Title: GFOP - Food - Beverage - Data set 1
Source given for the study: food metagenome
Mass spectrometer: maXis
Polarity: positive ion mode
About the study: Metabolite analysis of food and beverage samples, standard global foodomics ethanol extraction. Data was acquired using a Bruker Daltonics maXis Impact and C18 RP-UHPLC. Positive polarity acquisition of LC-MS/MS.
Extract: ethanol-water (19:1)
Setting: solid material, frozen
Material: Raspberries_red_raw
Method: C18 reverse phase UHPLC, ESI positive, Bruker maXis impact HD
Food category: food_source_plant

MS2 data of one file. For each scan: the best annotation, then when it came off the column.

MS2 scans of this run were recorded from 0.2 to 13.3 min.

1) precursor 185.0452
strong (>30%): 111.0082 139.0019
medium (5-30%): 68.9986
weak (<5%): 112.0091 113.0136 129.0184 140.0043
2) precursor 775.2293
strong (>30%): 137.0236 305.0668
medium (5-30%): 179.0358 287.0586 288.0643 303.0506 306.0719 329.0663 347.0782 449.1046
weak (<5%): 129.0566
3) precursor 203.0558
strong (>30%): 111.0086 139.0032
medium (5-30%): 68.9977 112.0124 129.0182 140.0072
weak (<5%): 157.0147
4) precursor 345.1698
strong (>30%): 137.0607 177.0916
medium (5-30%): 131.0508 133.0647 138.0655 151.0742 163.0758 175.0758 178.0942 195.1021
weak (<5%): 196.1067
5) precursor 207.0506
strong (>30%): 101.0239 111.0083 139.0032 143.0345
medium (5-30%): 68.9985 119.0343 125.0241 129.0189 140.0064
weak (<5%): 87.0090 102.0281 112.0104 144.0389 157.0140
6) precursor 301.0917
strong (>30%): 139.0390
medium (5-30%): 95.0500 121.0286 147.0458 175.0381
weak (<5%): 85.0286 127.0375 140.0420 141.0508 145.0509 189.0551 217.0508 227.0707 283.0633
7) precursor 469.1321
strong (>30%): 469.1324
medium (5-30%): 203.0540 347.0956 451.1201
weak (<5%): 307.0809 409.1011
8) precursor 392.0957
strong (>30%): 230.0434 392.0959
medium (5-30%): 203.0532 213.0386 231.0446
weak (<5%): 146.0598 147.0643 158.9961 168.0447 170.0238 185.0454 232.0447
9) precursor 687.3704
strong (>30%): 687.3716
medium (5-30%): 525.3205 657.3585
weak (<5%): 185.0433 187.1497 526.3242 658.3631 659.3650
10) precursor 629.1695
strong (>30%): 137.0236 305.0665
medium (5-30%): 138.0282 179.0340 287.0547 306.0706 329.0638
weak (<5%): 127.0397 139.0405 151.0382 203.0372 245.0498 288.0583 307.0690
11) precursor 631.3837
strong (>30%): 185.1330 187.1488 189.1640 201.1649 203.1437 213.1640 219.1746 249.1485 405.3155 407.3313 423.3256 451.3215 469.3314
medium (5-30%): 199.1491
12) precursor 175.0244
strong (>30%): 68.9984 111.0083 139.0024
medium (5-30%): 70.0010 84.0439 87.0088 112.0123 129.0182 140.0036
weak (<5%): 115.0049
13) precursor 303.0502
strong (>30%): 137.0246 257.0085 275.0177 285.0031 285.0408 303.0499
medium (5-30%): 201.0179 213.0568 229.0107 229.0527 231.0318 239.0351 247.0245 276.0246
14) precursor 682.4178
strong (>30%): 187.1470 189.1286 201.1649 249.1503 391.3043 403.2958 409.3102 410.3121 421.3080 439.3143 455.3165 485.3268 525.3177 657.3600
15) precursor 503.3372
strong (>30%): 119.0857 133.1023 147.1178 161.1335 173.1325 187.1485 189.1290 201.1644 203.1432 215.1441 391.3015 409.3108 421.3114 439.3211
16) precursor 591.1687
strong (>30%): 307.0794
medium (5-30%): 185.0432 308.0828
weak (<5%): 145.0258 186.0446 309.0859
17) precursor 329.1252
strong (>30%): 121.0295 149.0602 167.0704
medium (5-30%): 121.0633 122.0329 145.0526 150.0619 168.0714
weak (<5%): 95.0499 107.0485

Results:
1 (185.0452): Ion formula C8H9O5+; adduct and structure open. Observed at 50 s.
Peak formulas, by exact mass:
  111.0082 = C5H3O3+ (C3H6O2 lost)
2 (775.2293): Ion C33H43O21+, likely [M+H]+ of C33H42O21; structure open. Observed at 181 s.
Peak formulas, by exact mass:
  137.0236 = C7H5O3+
  179.0358 = C9H7O4+
  303.0506 = C15H11O7+
  305.0668 = C15H13O7+
  329.0663 = C17H13O7+
  347.0782 = C17H15O8+
3 (203.0558): Ion C8H11O6+, likely [M+H]+ of C8H10O6; structure open. Observed at 50 s.
Peak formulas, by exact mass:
  68.9977 = C3HO2+
  111.0086 = C5H3O3+ (C3H8O3 lost)
  129.0182 = C5H5O4+ (C3H6O2 lost)
Ranked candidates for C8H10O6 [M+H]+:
  Ethyl aconitate, CCOC(=O)C=C(CC(=O)O)C(=O)O (0.30)
  3-ethoxycarbonylpent-2-enedioic acid, CCOC(=O)C(=CC(=O)O)CC(=O)O (0.22)
  2-(3-ethoxy-3-oxopropylidene)propanedioic acid, CCOC(=O)CC=C(C(=O)O)C(=O)O (0.05)
  not listed (0.43)
4 (345.1698): Ion C20H25O5+, likely [M+H]+ of C20H24O5; structure open. Observed at 241 s.
Peak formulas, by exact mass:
  131.0508 = C9H7O+
  133.0647 = C9H9O+
  137.0607 = C8H9O2+
  163.0758 = C10H11O2+
  175.0758 = C11H11O2+
  177.0916 = C11H13O2+
  195.1021 = C11H15O3+
5 (207.0506): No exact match. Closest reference: Citric acid, O=C(O)CC(O)(CC(=O)O)C(=O)O ([M+H]+ 193.0343), shifted by +14.0157 (+CH2). Likely C7H10O7, observed as [M+H]+. The link is tentative. Observed at 26 s.
Peak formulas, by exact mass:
  68.9985 = C3HO2+
  87.0090 = C3H3O3+
  101.0239 = C4H5O3+
  111.0083 = C5H3O3+ (C2H8O4 lost)
  125.0241 = C6H5O3+ (CH6O4 lost)
  129.0189 = C5H5O4+ (C2H6O3 lost)
  143.0345 = C6H7O4+ (CH2O2 + H2O lost)
  157.0140 = C6H5O5+ (CH6O2 lost)
6 (301.0917): Ion C13H17O8+, likely [M+H]+ of C13H16O8; structure open. Observed at 29 s.
Peak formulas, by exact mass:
  95.0500 = C6H7O+
  121.0286 = C7H5O2+
  139.0390 = C7H7O3+
  147.0458 = C9H7O2+
Ranked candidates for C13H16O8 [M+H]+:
  Benzoic acid + 1O, O-Hex, O=C(O)c1ccc(OC2OC(CO)C(O)C(O)C2O)cc1 (0.10)
  1-(4-Hydroxybenzoyl)glucose, O=C(OC1OC(CO)C(O)C(O)C1O)c1ccc(O)cc1 (0.09)
  not listed (0.81)
7 (469.1321): Ion formula C19H26NaO12+; adduct and structure open. Observed at 159 s.
Peak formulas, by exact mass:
  203.0540 = C6H12NaO6+
  307.0809 = C13H16NaO7+
  347.0956 = C12H20NaO10+
  451.1201 = C19H24NaO11+ (H2O lost)
  469.1324 = C19H26NaO12+ (precursor)
8 (392.0957): Ion C16H19NNaO9+, likely [M+Na]+ of C16H19NO9; structure open. Observed at 33 s.
Peak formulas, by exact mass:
  146.0598 = C9H8NO+
  203.0532 = C6H12NaO6+
  230.0434 = C10H9NNaO4+
  392.0959 = C16H19NNaO9+ (precursor)
Ranked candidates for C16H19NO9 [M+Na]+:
  O=C(O)CC1(OC2OC(CO)C(O)C(O)C2O)C(=O)Nc2ccccc21 (0.16)
  not listed (0.84)
9 (687.3704): Ion C36H56NaO11+, likely [M+Na]+ of C36H56O11; structure open. Observed at 276 s.
Peak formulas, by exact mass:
  185.0433 = C6H10NaO5+
  187.1497 = C14H19+
  525.3205 = C30H46NaO6+
  657.3585 = C35H54NaO10+ (CH2O lost)
  687.3716 = C36H56NaO11+ (precursor)
10 (629.1695): Ion formula C27H33O17+; adduct and structure open. Observed at 183 s.
Peak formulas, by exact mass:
  137.0236 = C7H5O3+
  179.0340 = C9H7O4+
  287.0547 = C15H11O6+
  305.0665 = C15H13O7+
11 (631.3837): Ion formula C36H55O9+; adduct and structure open. Observed at 262 s.
Peak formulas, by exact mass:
  185.1330 = C14H17+
  187.1488 = C14H19+
  189.1640 = C14H21+
  199.1491 = C15H19+
  201.1649 = C15H21+
  203.1437 = C14H19O+
  213.1640 = C16H21+
  219.1746 = C15H23O+
  249.1485 = C15H21O3+
  405.3155 = C29H41O+
  407.3313 = C29H43O+
  423.3256 = C29H43O2+
  451.3215 = C30H43O3+
  469.3314 = C30H45O4+
12 (175.0244): Ion formula C6H7O6+; adduct and structure open. Observed at 18 s.
Peak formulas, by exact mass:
  68.9984 = C3HO2+
  87.0088 = C3H3O3+ (C3H4O3 lost)
  111.0083 = C5H3O3+ (CH2O2 + H2O lost)
  129.0182 = C5H5O4+ (CH2O2 lost)
Ranked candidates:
  Citric acid, O=C(O)CC(O)(CC(=O)O)C(=O)O as [M+H-H2O]+ (0.30)
  Aconitic acid, O=C(O)C=C(CC(=O)O)C(=O)O as [M+H]+ (0.11)
  3,4-dihydroxyhexa-2,4-dienedioic acid, O=C(O)C=C(O)C(O)=CC(=O)O as [M+H]+ (0.05)
  not listed (0.54)
13 (303.0502): Ion formula C15H11O7+; adduct and structure open. Observed at 215 s.
Peak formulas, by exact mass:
  137.0246 = C7H5O3+
  213.0568 = C13H9O3+ (C2H2O4 lost)
  247.0245 = C12H7O6+ (C3H4O lost)
  275.0177 = C13H7O7+ (C2H4 lost)
  285.0408 = C15H9O6+ (H2O lost)
  303.0499 = C15H11O7+ (precursor)
14 (682.4178): Ion formula C36H60NO11+; adduct and structure open. Observed at 276 s.
Peak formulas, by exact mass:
  189.1286 = C13H17O+
  201.1649 = C15H21+
  249.1503 = C15H21O3+
  391.3043 = C21H43O6+
  409.3102 = C28H41O2+
  410.3121 = C20H44NO7+
  455.3165 = C29H43O4+
  485.3268 = C30H45O5+
15 (503.3372): Ion C30H47O6+, likely [M+H]+ of C30H46O6; structure open. Observed at 275 s.
Peak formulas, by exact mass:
  119.0857 = C9H11+
  133.1023 = C10H13+
  147.1178 = C11H15+
  161.1335 = C12H17+
  173.1325 = C13H17+
  187.1485 = C14H19+
  189.1290 = C13H17O+
  201.1644 = C15H21+
  203.1432 = C14H19O+
  215.1441 = C15H19O+
  391.3015 = C28H39O+
  409.3108 = C28H41O2+ (C2H6O4 lost)
  421.3114 = C29H41O2+ (CH6O4 lost)
  439.3211 = C29H43O3+ (CH2O2 + H2O lost)
16 (591.1687): Ion formula C26H32NaO14+; adduct and structure open. Observed at 130 s.
Peak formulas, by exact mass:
  145.0258 = C7H6NaO2+
  185.0432 = C6H10NaO5+
  307.0794 = C13H16NaO7+
17 (329.1252): 1-(4-hydroxyphenyl)-3-[(2R,3R,4S,5S,6R)-3,4,5-trihydroxy-6-(hydroxymethyl)oxan-2-yl]oxypropan-1-one, C15H20O8, [M+H]+, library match (level 2). SMILES C(CC(=O)c1ccc(O)cc1)OC1OC(CO)C(O)C(O)C1O Stereochemistry is not determined. Observed at 90 s.
Peak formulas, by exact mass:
  121.0295 = C7H5O2+
  149.0602 = C9H9O2+
  167.0704 = C9H11O3+
